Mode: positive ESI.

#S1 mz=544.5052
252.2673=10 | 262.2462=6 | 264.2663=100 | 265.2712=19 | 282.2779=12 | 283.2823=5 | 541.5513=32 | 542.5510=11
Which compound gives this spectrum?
Fragments are those of a ceramide. Mass fits Cer 18:1;O2/18:2, C36H67NO3, as [M+H-H2O]+. RT = 9.1 min.
Peak assignments: 252.2673 = C17H34N+ | 264.2663 = C18H34N+ | 282.2779 = C18H36NO+

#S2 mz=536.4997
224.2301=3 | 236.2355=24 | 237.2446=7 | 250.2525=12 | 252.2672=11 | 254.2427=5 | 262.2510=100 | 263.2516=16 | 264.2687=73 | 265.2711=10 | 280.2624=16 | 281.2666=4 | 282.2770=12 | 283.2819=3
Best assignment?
Level 3: Cer 34:2;O2 | C34H65NO3 | [M+H]+. RT = 9.0 min.
Peak assignments: 236.2355 = C16H30N+ | 250.2525 = C17H32N+ | 252.2672 = C17H34N+ | 262.2510 = C18H32N+ | 264.2687 = C18H34N+ | 280.2624 = C18H34NO+ | 282.2770 = C18H36NO+

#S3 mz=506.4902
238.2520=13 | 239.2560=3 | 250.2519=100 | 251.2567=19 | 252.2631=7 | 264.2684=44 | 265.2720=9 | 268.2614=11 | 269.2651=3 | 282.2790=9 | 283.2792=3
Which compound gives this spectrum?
ceramide; Cer 33:1;O2; C33H65NO3; [M+H-H2O]+. RT = 9.2 min.
Peak assignments: 238.2520 = C16H32N+ | 250.2519 = C17H32N+ | 264.2684 = C18H34N+ | 268.2614 = C17H34NO+ | 282.2790 = C18H36NO+

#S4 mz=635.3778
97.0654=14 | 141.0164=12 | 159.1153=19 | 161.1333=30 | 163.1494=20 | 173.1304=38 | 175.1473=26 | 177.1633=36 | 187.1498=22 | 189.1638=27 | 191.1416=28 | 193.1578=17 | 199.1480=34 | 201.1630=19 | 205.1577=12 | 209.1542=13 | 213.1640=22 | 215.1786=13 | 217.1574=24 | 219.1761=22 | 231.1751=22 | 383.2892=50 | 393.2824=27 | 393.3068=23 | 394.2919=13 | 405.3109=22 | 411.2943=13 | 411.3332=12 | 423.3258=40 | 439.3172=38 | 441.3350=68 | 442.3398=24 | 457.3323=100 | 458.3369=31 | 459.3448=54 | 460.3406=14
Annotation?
Ion formula C35H55O10+; adduct and structure open. RT = 4.9 min.
Peak assignments: 97.0654 = C6H9O+ | 159.1153 = C12H15+ | 175.1473 = C13H19+ | 177.1633 = C13H21+ | 189.1638 = C14H21+ | 191.1416 = C13H19O+ | 193.1578 = C13H21O+ | 199.1480 = C15H19+ | 201.1630 = C15H21+ | 205.1577 = C14H21O+ | 213.1640 = C16H21+ | 215.1786 = C16H23+ | 217.1574 = C15H21O+ | 393.2824 = C20H41O7+ | 405.3109 = C29H41O+ | 411.2943 = C20H43O8+ | 423.3258 = C29H43O2+ | 439.3172 = C29H43O3+ | 441.3350 = C29H45O3+ | 457.3323 = C29H45O4+ | 459.3448 = C29H47O4+

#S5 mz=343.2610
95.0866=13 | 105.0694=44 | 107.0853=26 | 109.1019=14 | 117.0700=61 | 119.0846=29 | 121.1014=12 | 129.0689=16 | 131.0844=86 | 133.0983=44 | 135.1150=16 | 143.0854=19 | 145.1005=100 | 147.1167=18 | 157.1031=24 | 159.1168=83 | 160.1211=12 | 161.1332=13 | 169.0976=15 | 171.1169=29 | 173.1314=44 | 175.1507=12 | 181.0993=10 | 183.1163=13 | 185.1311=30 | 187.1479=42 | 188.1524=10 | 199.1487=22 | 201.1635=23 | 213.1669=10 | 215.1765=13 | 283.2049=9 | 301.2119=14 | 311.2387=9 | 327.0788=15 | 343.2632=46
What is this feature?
Ion formula C23H35O2+; adduct and structure open. RT = 7.0 min.
Peak assignments: 105.0694 = C8H9+ | 107.0853 = C8H11+ | 117.0700 = C9H9+ | 119.0846 = C9H11+ | 121.1014 = C9H13+ | 129.0689 = C10H9+ | 131.0844 = C10H11+ | 143.0854 = C11H11+ | 145.1005 = C11H13+ | 147.1167 = C11H15+ | 159.1168 = C12H15+ | 171.1169 = C13H15+ | 173.1314 = C13H17+ | 181.0993 = C14H13+ | 183.1163 = C14H15+ | 185.1311 = C14H17+ | 187.1479 = C14H19+ | 201.1635 = C15H21+ | 283.2049 = C20H27O+ | 343.2632 = C23H35O2+ precursor

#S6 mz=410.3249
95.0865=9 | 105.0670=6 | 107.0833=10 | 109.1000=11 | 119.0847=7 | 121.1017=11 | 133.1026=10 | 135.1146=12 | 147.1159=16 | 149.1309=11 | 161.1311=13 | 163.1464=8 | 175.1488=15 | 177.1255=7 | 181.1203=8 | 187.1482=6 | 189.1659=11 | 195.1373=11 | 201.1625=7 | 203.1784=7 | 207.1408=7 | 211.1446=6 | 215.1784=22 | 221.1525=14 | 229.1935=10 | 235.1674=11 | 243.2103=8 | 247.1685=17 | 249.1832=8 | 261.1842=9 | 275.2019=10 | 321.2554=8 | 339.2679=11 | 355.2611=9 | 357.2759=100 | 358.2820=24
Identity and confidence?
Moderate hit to Deoxycholic acid, CC(CCC(=O)O)C1CCC2C3CCC4CC(O)CCC4(C)C3CC(O)C12C; C24H40O4 as [M+NH4]+. The formula is firmer than the structure. Could also be ChenoDeoxyCholic acid (CC(CCC(=O)O)C1CCC2C3C(O)CC4CC(O)CCC4(C)C3CCC12C). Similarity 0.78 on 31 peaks. RT = 5.7 min.
Peak assignments: 109.1000 = C8H13+ | 119.0847 = C9H11+ | 121.1017 = C9H13+ | 147.1159 = C11H15+ | 149.1309 = C11H17+ | 161.1311 = C12H17+ | 163.1464 = C12H19+ | 181.1203 = C11H17O2+ | 187.1482 = C14H19+ | 195.1373 = C12H19O2+ | 201.1625 = C15H21+ | 215.1784 = C16H23+ | 221.1525 = C14H21O2+ | 321.2554 = C24H33+ | 339.2679 = C24H35O+ | 357.2759 = C24H37O2+

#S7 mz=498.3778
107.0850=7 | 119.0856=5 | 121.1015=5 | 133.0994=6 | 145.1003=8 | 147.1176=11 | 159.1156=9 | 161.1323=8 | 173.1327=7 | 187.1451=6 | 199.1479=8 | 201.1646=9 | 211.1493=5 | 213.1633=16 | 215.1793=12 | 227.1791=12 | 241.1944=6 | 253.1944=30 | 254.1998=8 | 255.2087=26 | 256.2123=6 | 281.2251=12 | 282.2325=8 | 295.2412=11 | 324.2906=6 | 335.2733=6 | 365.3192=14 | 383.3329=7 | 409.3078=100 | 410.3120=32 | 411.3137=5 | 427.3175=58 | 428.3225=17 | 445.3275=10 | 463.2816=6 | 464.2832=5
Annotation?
C28H52NO6+; most likely C28H48O6 as [M+NH4]+. No structure assigned. RT = 5.3 min.
Peak assignments: 107.0850 = C8H11+ | 119.0856 = C9H11+ | 121.1015 = C9H13+ | 145.1003 = C11H13+ | 159.1156 = C12H15+ | 161.1323 = C12H17+ | 173.1327 = C13H17+ | 199.1479 = C15H19+ | 213.1633 = C16H21+ | 215.1793 = C16H23+ | 227.1791 = C17H23+ | 241.1944 = C18H25+ | 253.1944 = C19H25+ | 255.2087 = C19H27+ | 335.2733 = C25H35+ | 365.3192 = C27H41+ | 409.3078 = C28H41O2+ | 427.3175 = C28H43O3+ | 445.3275 = C28H45O4+
Possible structures for C28H48O6 [M+NH4]+ (probability): CC(CCC(C)(O)C(C)C(=O)O)C1CCC2C3C(O)CC4CC(O)CCC4(C)C3CC(O)C12C: 49% | CC(C)C(CCC(C)C1CCC2C3C(O)CC4CC(O)C(O)CC4(C)C3CC(O)C12C)C(=O)O: 5% | none of these: 46%

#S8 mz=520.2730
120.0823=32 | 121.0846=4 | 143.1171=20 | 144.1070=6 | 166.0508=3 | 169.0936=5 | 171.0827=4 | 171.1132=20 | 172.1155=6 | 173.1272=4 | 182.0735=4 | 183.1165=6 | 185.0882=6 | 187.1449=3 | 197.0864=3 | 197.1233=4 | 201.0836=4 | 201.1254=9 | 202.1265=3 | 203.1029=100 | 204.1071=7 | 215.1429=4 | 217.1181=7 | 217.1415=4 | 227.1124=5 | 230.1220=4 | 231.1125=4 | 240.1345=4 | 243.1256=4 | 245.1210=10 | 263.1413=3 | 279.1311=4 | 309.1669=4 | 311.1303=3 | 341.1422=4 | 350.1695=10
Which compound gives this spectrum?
C25H38N5O7+; most likely C25H37N5O7 as [M+H]+. No structure assigned. RT = 2.9 min.
Peak assignments: 143.1171 = C7H15N2O+ | 171.1132 = C8H15N2O2+ | 173.1272 = C8H17N2O2+ | 183.1165 = C14H15+ | 197.1233 = C5H17N4O4+ | 203.1029 = C8H15N2O4+ | 215.1429 = C15H19O+ | 217.1181 = C9H17N2O4+ | 217.1415 = C11H21O4+ | 350.1695 = C17H24N3O5+

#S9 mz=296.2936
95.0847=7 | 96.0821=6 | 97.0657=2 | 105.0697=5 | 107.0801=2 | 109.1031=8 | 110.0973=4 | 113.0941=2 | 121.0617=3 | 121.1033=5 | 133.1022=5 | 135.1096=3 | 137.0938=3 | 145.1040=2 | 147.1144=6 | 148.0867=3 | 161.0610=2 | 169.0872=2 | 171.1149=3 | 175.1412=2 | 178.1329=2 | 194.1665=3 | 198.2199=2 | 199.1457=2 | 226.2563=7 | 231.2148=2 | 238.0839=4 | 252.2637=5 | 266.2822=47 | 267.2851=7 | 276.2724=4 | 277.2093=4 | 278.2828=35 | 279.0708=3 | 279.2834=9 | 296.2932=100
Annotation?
Ion formula C19H38NO+; adduct and structure open. RT = 5.6 min.
Peak assignments: 95.0847 = C7H11+ | 105.0697 = C8H9+ | 198.2199 = C13H28N+ | 266.2822 = C18H36N+ | 278.2828 = C19H36N+ | 296.2932 = C19H38NO+ precursor

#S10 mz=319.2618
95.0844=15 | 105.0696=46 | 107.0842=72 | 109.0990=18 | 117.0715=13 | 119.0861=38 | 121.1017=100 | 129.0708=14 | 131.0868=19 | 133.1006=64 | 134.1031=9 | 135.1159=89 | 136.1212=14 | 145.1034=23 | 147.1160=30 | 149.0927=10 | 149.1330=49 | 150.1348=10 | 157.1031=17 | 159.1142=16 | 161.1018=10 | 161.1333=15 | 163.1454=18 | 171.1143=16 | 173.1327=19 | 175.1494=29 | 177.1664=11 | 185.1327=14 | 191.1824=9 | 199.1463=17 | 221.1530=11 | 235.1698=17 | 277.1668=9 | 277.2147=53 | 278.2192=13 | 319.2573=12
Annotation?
Ion formula C21H35O2+; adduct and structure open. RT = 7.1 min.
Peak assignments: 95.0844 = C7H11+ | 105.0696 = C8H9+ | 107.0842 = C8H11+ | 119.0861 = C9H11+ | 121.1017 = C9H13+ | 133.1006 = C10H13+ | 135.1159 = C10H15+ | 147.1160 = C11H15+ | 173.1327 = C13H17+ | 221.1530 = C14H21O2+ | 235.1698 = C15H23O2+ | 277.2147 = C18H29O2+

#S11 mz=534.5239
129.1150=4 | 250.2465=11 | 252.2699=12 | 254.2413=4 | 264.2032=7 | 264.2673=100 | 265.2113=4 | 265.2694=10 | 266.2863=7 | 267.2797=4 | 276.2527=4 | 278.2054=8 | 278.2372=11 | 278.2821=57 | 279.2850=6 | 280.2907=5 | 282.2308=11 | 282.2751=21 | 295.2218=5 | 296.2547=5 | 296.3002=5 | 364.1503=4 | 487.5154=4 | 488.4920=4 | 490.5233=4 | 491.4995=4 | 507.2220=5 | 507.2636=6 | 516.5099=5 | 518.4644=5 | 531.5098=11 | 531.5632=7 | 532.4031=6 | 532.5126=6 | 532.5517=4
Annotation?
Level 3: Cer 35:1;O2 | C35H69NO3 | [M+H-H2O]+. Sum composition; the individual chains are not resolved. RT = 9.6 min.
Peak assignments: 264.2673 = C18H34N+ | 278.2821 = C19H36N+ | 516.5099 = C35H66NO+

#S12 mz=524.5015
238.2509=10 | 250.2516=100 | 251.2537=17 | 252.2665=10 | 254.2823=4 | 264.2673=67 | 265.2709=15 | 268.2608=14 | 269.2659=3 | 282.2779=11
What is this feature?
Lipid: Cer 33:1;O2 (C33H65NO3, [M+H]+). RT = 9.1 min.
Peak assignments: 238.2509 = C16H32N+ | 250.2516 = C17H32N+ | 252.2665 = C17H34N+ | 254.2823 = C17H36N+ | 264.2673 = C18H34N+ | 268.2608 = C17H34NO+ | 282.2779 = C18H36NO+

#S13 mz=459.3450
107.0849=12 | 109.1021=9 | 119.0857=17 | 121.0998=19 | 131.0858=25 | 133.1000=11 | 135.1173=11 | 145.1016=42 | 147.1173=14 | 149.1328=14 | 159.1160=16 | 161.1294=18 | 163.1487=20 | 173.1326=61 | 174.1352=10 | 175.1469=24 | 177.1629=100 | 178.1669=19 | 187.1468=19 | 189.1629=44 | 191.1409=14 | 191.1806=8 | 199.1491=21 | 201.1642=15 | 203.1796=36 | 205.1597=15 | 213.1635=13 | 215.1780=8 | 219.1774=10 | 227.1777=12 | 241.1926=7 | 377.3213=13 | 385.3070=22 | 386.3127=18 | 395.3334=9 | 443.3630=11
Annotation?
Ion formula C29H47O4+; adduct and structure open. RT = 4.9 min.
Peak assignments: 107.0849 = C8H11+ | 119.0857 = C9H11+ | 121.0998 = C9H13+ | 131.0858 = C10H11+ | 133.1000 = C10H13+ | 135.1173 = C10H15+ | 145.1016 = C11H13+ | 147.1173 = C11H15+ | 149.1328 = C11H17+ | 159.1160 = C12H15+ | 173.1326 = C13H17+ | 175.1469 = C13H19+ | 177.1629 = C13H21+ | 187.1468 = C14H19+ | 189.1629 = C14H21+ | 191.1409 = C13H19O+ | 201.1642 = C15H21+ | 203.1796 = C15H23+ | 213.1635 = C16H21+ | 215.1780 = C16H23+ | 227.1777 = C17H23+ | 241.1926 = C18H25+ | 385.3070 = C26H41O2+

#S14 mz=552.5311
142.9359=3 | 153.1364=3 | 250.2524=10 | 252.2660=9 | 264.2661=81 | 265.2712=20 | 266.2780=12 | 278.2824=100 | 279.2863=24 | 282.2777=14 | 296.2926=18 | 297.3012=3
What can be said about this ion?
Fragments are those of a ceramide. Mass fits Cer 35:1;O2, C35H69NO3, as [M+H]+. RT = 9.6 min.
Peak assignments: 250.2524 = C17H32N+ | 252.2660 = C17H34N+ | 264.2661 = C18H34N+ | 278.2824 = C19H36N+ | 282.2777 = C18H36NO+ | 296.2926 = C19H38NO+

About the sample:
Source given for the study: animalia
Instrument: maXis
Preparation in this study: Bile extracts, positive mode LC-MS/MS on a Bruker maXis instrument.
Sample: method: positive mode LC-MS/MS, maXis; material: bile
Data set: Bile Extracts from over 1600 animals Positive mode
Keywords: Bile Acids, Animals, Bile Salts
